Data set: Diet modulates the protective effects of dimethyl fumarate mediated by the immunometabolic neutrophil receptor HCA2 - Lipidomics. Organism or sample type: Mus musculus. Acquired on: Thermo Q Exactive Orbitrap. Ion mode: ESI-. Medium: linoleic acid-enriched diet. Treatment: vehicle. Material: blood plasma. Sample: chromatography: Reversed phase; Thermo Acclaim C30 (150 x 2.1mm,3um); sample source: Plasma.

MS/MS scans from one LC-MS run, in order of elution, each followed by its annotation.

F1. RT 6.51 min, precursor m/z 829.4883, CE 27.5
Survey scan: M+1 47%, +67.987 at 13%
strong (>30%): 829.4823 [C43H74O13P- (precursor)] 363.1953 303.2327 [C20H31O2-] 241.0126 [C6H10O8P-] 227.2021 [C14H27O2-] 91.9778
medium (5-30%): 543.2530 525.2500 [C23H42O11P-] 496.2769 441.2050 370.1827 223.0022 [C6H8O7P-] 152.9975 [C3H6O5P-] 100.9449 91.9715 78.9595 [O3P-] 75.9286
Interpretation: Lipid: PI 14:0_20:4 (C43H75O13P, [M-H]-).

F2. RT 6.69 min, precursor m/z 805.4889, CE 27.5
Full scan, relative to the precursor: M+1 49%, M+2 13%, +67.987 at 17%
strong (>30%): 805.4855 [C41H74O13P- (precursor)] 363.1947 279.2326 [C18H31O2-] 241.0131 227.2020 [C14H27O2-] 152.9967 [C3H6O5P-] 91.9756
medium (5-30%): 525.2584 452.3736 91.9706 78.9599 [O3P-]
Interpretation: Head-group and chain ions give phosphatidylinositol: PI 14:0_18:2, C41H75O13P, [M-H]-.

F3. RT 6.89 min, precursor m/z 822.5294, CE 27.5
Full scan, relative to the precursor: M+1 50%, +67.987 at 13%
strong (>30%): 327.2333 283.2427 [C21H31-] 227.2025 [C14H27O2-]
medium (5-30%): 762.5126 [C43H73NO8P- loss of C2H4O2] 452.2780 [C21H43NO7P-] 229.1968 [C17H25-] 224.0700 [C7H15NO5P-] 168.0443 [C4H11NO4P-] 91.9738
weak (<5%): 593.1926 518.0112 489.9287 406.8535 267.1764 [C19H23O-] 105.1307
Interpretation: [M+HCOO]- of PC 14:0_22:6, C44H76NO8P (rule-based lipid annotation).

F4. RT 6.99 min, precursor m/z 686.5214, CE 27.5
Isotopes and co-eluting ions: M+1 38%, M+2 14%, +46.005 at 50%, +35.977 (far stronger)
strong (>30%): 524.4700 [C32H62NO4-] 506.4604 [C32H60NO3-] 119.0362 [C4H7O4-] 113.0259 [C5H5O3-] 101.0255 [C4H5O3-] 91.9767 89.0250 [C3H5O3-] 71.0141 [C3H3O2-] 59.0137 [C2H3O2-]
medium (5-30%): 557.7632 547.5893 352.8623 280.2654 [C18H34NO-] 261.0166 199.8713 197.1919 [C13H25O-] 160.0879 140.0982
Interpretation: [M-H]- of HexCer 32:1;O3, C38H73NO9. Confidence 0.92.

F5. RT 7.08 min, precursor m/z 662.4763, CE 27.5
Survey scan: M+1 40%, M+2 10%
strong (>30%): 255.2333 [C16H31O2-] 199.1712 [C12H23O2-]
medium (5-30%): 227.2024 [C14H27O2-]
weak (<5%): 168.0439 [C4H11NO4P-] 91.9759
Interpretation: Composition C35H69NO8P-; not identified further. Likely class: Glycerophospholipids. Confidence 0.99.

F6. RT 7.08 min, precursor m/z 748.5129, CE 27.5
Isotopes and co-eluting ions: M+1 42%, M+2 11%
strong (>30%): 281.2488 [C18H33O2-] 253.2176 [C16H29O2-] 227.2023 [C14H27O2-] 199.1712 [C12H23O2-]
medium (5-30%): 688.4896 [C37H71NO8P- loss of C2H4O2] 168.0442 [C4H11NO4P-]
weak (<5%): 452.2788 424.2455 224.0699 [C7H15NO5P-]
Interpretation: Lipid: PC 30:1 (C38H74NO8P, [M+HCOO]-).

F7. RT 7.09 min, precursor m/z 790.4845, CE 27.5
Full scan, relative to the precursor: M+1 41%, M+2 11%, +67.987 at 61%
strong (>30%): 112.9870 [C2H2NaO4-]
medium (5-30%): 508.2129 91.9751 89.0252 [C3H5O3-]
Interpretation: Composition C38H74NNaO12P-; not identified further. Another ion of the same compound would help confirm this. Confidence 0.96.

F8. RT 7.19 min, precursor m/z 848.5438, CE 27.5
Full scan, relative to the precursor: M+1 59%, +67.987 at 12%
strong (>30%): 327.2341 283.2433 [C21H31-] 253.2175 [C16H29O2-] 91.9782
medium (5-30%): 567.2419 [C28H40O10P-] 91.9717
Interpretation: Ion C47H79NO10P-, likely [M+HCOO]- of C46H78NO8P; structure open. Confidence 0.99.

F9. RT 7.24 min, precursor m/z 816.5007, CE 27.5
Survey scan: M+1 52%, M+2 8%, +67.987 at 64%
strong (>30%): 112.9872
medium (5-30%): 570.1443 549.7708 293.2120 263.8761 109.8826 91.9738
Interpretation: Composition C40H76NNaO12P-; not identified further. Another ion of the same compound would help confirm this. Confidence 0.96.

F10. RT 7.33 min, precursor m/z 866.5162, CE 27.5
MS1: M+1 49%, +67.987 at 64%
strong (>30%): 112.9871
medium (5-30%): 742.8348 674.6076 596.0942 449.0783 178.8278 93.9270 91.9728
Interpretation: Composition C44H78NNaO12P-; not identified further. Another ion of the same compound would help confirm this. Confidence 0.98.

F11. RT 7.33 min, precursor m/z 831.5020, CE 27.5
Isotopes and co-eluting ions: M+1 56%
strong (>30%): 831.4972 [C43H76O13P- (precursor)] 277.2174 [C18H29O2-] 255.2333 [C16H31O2-] 241.0110 [C6H10O8P-] 91.9755
medium (5-30%): 769.5659 669.5218 553.2842 495.1010 196.0463 157.9296 152.9970 [C3H6O5P-] 96.0286 94.0628 72.0702
Interpretation: PI 16:0_18:3, C43H77O13P, [M-H]-; phosphatidylinositol by its class-specific fragments.

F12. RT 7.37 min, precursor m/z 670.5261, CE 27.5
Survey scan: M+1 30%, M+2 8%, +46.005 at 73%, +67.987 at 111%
strong (>30%): 508.4720 [C32H62NO3-] 119.0363 [C4H7O4-] 113.0258 [C5H5O3-] 101.0257 [C4H5O3-] 91.9754 89.0251 [C3H5O3-] 71.0140 [C3H3O2-] 59.0138 [C2H3O2-]
medium (5-30%): 482.5032 478.4668 [C31H60NO2-] 420.0482 75.0623 52.9703
Interpretation: [M-H]- of HexCer 32:1;O2, C38H73NO8. Confidence 0.95.

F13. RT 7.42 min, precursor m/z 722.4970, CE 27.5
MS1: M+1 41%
strong (>30%): 662.5381 255.2335 [C16H31O2-] 227.2027 [C14H27O2-] 199.1712 [C12H23O2-]
medium (5-30%): 480.3088 [C23H47NO7P-] 171.1403 [C10H19O2-] 168.0439 [C4H11NO4P-] 91.9788 91.9738 78.9592 [O3P-]
weak (<5%): 509.4055 408.1354 303.7736 283.2639 [C18H35O2-] 222.8998 163.9195 142.0546 99.0530
Interpretation: Ion C37H73NO10P-, likely [M+HCOO]- of C36H72NO8P; structure open. Confidence 0.92.

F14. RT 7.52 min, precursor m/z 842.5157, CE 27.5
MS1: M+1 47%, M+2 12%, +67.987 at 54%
strong (>30%): 112.9871
medium (5-30%): 319.2281 91.9767
weak (<5%): 480.3109 255.2338 [C16H31O2-] 59.0138
Interpretation: Composition C42H78NNaO12P-; not identified further. Another ion of the same compound would help confirm this. Confidence 0.95.

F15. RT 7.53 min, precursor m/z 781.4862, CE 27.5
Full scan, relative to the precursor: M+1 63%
strong (>30%): 781.4879 [C39H74O13P- (precursor)] 391.2274 255.2332 [C16H31O2-] 241.0122 [C6H10O8P-] 227.2024 [C14H27O2-] 91.9761
medium (5-30%): 553.2815 [C25H46O11P-] 547.7095 539.3398 [C26H52O9P-] 223.0024 [C6H8O7P-] 152.9978 149.0351 136.9476 109.1056 78.9597 [O3P-] 75.8864
Interpretation: PI 14:0_16:0, C39H75O13P, [M-H]-; phosphatidylinositol by its class-specific fragments.

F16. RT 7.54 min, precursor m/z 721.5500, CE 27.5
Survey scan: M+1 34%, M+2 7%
strong (>30%): 661.5285 [C36H74N2O6P- loss of C2H4O2] 168.0435 [C4H11NO4P-]
medium (5-30%): 429.4360 186.9075 184.9694 141.8302 91.9779 78.9594 [O3P-]
Interpretation: Fragments are those of a sphingomyelin. Mass fits SM 32:0;O2, C37H77N2O6P, as [M+HCOO]-.

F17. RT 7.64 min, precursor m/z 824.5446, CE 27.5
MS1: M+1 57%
strong (>30%): 303.2332 [C20H31O2-] 253.2175 [C16H29O2-]
medium (5-30%): 478.2955 [C23H45NO7P-] 259.2433 [C19H31-] 91.9756
weak (<5%): 358.2828 279.2330 277.2185 168.0440
Interpretation: Ion C45H79NO10P-, likely [M+HCOO]- of C44H78NO8P; structure open. Confidence 0.97.

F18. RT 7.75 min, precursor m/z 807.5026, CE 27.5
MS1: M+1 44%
strong (>30%): 807.5032 [C41H76O13P- (precursor)] 391.2258 [C19H36O6P-] 255.2335 [C16H31O2-] 253.2177 [C16H29O2-] 241.0123 [C6H10O8P-] 152.9971 [C3H6O5P-]
medium (5-30%): 553.2787 [C25H46O11P-] 551.2605 [C25H44O11P-] 525.2494 [C23H42O11P-] 389.2104 363.1934 [C17H32O6P-] 297.0378 281.2486 [C18H33O2-] 259.0220 [C6H12O9P-] 227.2021 [C14H27O2-] 223.0025 [C6H8O7P-] 91.9776 78.9591 [O3P-]
Interpretation: Fragments are those of a phosphatidylinositol. Mass fits PI 32:1, C41H77O13P, as [M-H]-.

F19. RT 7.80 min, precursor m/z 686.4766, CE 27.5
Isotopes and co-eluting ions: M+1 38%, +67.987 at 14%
strong (>30%): 279.2332 [C18H31O2-] 227.2023 [C14H27O2-]
medium (5-30%): 140.0139 91.9740
weak (<5%): 516.3245 430.9162 253.2175
Interpretation: phosphatidylethanolamine; PE 14:0_18:2; C37H70NO8P; [M-H]-.

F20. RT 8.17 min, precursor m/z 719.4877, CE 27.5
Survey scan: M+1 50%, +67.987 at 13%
strong (>30%): 255.2334 [C16H31O2-] 253.2175 [C16H29O2-] 91.9737
medium (5-30%): 659.5165 470.9420 457.4680 390.9236 371.1433 343.7661 281.2490 [C18H33O2-] 240.1955 227.2024 [C14H27O2-]
Interpretation: Ion C38H72O10P-, likely [M-H]- of C38H73O10P; structure open. Confidence 0.96.

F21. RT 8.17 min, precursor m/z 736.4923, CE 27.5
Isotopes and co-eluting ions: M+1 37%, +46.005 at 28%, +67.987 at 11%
strong (>30%): 301.2173 [C20H29O2-] 255.2328 [C16H31O2-] 91.9747
medium (5-30%): 724.0261 720.2346 551.5385 516.1049 128.9960 [CH6O5P-] 117.9405 98.0239 [C4H4NO2-] 83.9502
Interpretation: Ion C41H71NO8P-, likely [M-H]- of C41H72NO8P; structure open. Confidence 0.93.

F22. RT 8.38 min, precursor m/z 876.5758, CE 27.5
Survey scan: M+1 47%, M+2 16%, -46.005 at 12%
strong (>30%): 329.2486 [C22H33O2-] 327.2326 281.2488 [C18H33O2-] 279.2330 [C18H31O2-]
medium (5-30%): 816.5535 [C47H79NO8P- loss of C2H4O2] 506.3239 [C25H49NO7P-] 305.2494 [C20H33O2-] 303.2326 [C20H31O2-] 285.2595 [C21H33-] 283.2433 [C21H31-] 229.1967 [C17H25-] 224.0698 [C7H15NO5P-] 168.0443 [C4H11NO4P-] 91.9747
weak (<5%): 384.3022 281.2177
Interpretation: PC 40:7, C48H82NO8P, [M+HCOO]-; phosphatidylcholine by its class-specific fragments.

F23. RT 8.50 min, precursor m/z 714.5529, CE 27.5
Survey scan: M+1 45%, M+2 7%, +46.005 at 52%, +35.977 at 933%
strong (>30%): 552.4990 [C34H66NO4-] 534.4889 [C34H64NO3-] 119.0364 [C4H7O4-] 113.0259 [C5H5O3-] 101.0256 [C4H5O3-] 89.0250 [C3H5O3-] 71.0140 [C3H3O2-] 59.0138 [C2H3O2-]
medium (5-30%): 714.5561 [C40H76NO9- (precursor)] 474.8744 308.2601 [C19H34NO2-] 296.2610 [C18H34NO2-] 280.2638 [C18H34NO-] 271.2283 [C16H31O3-] 225.2231 [C15H29O-] 179.0573 [C6H11O6-] 91.9779 85.0301 [C4H5O2-]
Interpretation: Ion C40H76NO9-, likely [M-H]- of C40H77NO9; structure open. Confidence 0.98.

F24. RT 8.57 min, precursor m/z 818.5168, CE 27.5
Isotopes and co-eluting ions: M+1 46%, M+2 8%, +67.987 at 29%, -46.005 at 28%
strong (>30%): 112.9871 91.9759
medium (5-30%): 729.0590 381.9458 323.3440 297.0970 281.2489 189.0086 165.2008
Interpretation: Composition C40H78NNaO12P-; not identified further. Another ion of the same compound would help confirm this. Confidence 0.96.

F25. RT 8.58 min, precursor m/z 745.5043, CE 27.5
strong (>30%): 279.2330 [C18H31O2-] 255.2337 [C16H31O2-] 91.9757
medium (5-30%): 225.2624 152.9976 [C3H6O5P-] 113.1273 91.8828 90.9442
Interpretation: Fragments are those of a phosphatidylglycerol (or its isomer BMP). Mass fits PG 16:0_18:2, C40H75O10P, as [M-H]-.

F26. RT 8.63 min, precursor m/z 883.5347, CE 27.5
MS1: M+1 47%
strong (>30%): 883.5330 [C47H80O13P- (precursor)] 329.2499 [C22H33O2-] 301.2179 [C20H29O2-] 283.2649 [C18H35O2-] 255.2338 [C16H31O2-] 241.0127 [C6H10O8P-] 112.9869 91.9770
medium (5-30%): 755.4882 [C41H72O10P-] 553.2779 [C25H46O11P-] 524.5734 396.1551 391.2247 [C19H36O6P-] 285.2591 [C21H33-] 232.2888 223.0017 [C6H8O7P-] 152.9973 [C3H6O5P-] 78.9591 [O3P-]
Interpretation: Lipid: PI 38:5 (C47H81O13P, [M-H]-). Only the total of carbons and double bonds is known.

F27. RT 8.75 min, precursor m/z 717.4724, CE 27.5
strong (>30%): 255.2331 [C16H31O2-] 254.2210 253.2176 [C16H29O2-]
medium (5-30%): 282.2520 281.2485 [C18H33O2-] 256.2368 228.2060 227.2024 [C14H27O2-] 168.0439
weak (<5%): 224.0698 91.9762
Interpretation: Composition C38H70O10P-; not identified further. Confidence 0.98.

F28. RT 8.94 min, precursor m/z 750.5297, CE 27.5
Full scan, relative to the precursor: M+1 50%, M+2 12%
strong (>30%): 283.2641 [C18H35O2-] 255.2334 [C16H31O2-] 227.2023 [C14H27O2-] 199.1712 [C12H23O2-] 91.9755
medium (5-30%): 690.5163 347.7637 168.0445 [C4H11NO4P-]
weak (<5%): 460.5468 261.9055 96.0359 61.9564 57.0251
Interpretation: Fragments are those of a phosphatidylcholine. Mass fits PC 30:0, C38H76NO8P, as [M+HCOO]-.

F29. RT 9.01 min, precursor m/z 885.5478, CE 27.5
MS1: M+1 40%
strong (>30%): 885.5500 [C47H82O13P- (precursor)] 331.2646 [C22H35O2-] 255.2336 [C16H31O2-] 241.0128 [C6H10O8P-] 127.0027 91.9737
medium (5-30%): 488.0929 191.8640 118.9797 90.9194 67.9735
Interpretation: phosphatidylinositol; PI 16:0_22:4; C47H83O13P; [M-H]-.
